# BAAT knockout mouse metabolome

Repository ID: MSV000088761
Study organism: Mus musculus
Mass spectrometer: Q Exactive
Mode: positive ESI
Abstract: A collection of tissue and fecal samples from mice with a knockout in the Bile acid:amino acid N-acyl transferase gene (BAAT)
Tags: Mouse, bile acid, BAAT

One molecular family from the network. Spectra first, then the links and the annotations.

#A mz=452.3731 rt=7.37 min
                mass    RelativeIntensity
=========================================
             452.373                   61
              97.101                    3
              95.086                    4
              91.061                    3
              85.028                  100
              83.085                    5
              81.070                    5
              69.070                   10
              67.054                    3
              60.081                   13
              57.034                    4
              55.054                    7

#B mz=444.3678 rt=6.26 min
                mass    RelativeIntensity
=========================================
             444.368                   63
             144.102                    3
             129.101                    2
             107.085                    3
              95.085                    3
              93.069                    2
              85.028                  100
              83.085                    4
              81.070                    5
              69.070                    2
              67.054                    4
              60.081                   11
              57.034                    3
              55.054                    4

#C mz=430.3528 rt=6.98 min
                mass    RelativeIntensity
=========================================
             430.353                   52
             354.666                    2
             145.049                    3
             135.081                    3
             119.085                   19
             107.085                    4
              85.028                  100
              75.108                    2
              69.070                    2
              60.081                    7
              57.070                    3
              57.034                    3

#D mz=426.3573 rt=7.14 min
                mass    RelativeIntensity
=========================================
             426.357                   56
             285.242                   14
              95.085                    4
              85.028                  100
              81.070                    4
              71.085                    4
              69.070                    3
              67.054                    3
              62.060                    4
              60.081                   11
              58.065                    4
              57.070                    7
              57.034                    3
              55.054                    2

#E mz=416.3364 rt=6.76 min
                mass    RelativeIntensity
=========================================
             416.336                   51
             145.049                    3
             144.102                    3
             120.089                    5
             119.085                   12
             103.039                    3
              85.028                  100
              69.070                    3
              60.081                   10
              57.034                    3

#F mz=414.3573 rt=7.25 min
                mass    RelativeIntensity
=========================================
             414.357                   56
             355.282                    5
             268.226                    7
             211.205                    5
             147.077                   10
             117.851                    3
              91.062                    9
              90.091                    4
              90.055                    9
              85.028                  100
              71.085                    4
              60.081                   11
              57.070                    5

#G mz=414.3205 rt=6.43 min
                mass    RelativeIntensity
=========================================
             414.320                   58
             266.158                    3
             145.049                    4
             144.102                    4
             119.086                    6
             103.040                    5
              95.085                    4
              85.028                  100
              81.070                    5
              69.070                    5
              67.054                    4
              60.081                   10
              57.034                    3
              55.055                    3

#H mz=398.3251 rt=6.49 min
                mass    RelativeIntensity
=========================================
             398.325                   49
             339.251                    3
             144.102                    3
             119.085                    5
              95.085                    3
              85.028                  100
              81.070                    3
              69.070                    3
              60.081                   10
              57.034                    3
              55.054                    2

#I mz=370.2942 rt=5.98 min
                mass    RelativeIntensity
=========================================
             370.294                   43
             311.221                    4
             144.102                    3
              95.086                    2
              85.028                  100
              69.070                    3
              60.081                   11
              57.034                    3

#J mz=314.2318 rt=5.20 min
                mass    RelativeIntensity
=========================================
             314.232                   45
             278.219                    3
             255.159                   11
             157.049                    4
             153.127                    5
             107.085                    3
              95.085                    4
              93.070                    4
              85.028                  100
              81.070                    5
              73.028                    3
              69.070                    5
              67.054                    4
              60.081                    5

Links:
I to H: +28.031, +C2H4
H to E: +18.011, +H2O
H to A: +54.048, +C4H6
H to B: +46.043, +C2H6O
H to G: +15.995, +O
H to C: +32.028, +CH4O
H to D: +28.032, +C2H4
J to H: +84.093, +C6H12
H to F: +16.032, +CH4

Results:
H: Level 3: CAR 16:1 | C23H43NO4 | [M+H]+.
I: [M+H]+ of CAR 14:1, C21H39NO4 (rule-based lipid annotation). Double-bond position and branching are not determined.
E: CAR 16:0;O, C23H45NO5, [M+H]+; acylcarnitine by its class-specific fragments. Only the carbons, unsaturation and extra oxygens of the chain are known.
A: Composition C27H50NO4+; not identified further. Class: Fatty Acyls.
B: acylcarnitine; CAR 18:0;O; C25H49NO5; [M+H]+.
G: Peaks explained: 119.086 C9H11+, 103.040 C4H7O3+, 85.028 C4H5O2+, 81.070 C6H9+, 69.070 C5H9+, 60.081 C3H10N+. CAR 16:1;O, C23H43NO5, [M+H]+; acylcarnitine by its class-specific fragments. Only the carbons, unsaturation and extra oxygens of the chain are known.
C: Level 3: CAR 17:0;O | C24H47NO5 | [M+H]+. Only the carbons, unsaturation and extra oxygens of the chain are known.
D: Composition C25H48NO4+; not identified further. Class: Fatty Acyls.
J: Level 3: CAR 10:1 | C17H31NO4 | [M+H]+.
F: Fragments: 268.226 C16H30NO2+, 90.055 C3H8NO2+, 85.028 C4H5O2+, 60.081 C3H10N+. acylcarnitine; CAR 17:0; C24H47NO4; [M+H]+. The spectrum gives chain length, not branching or attachment site.
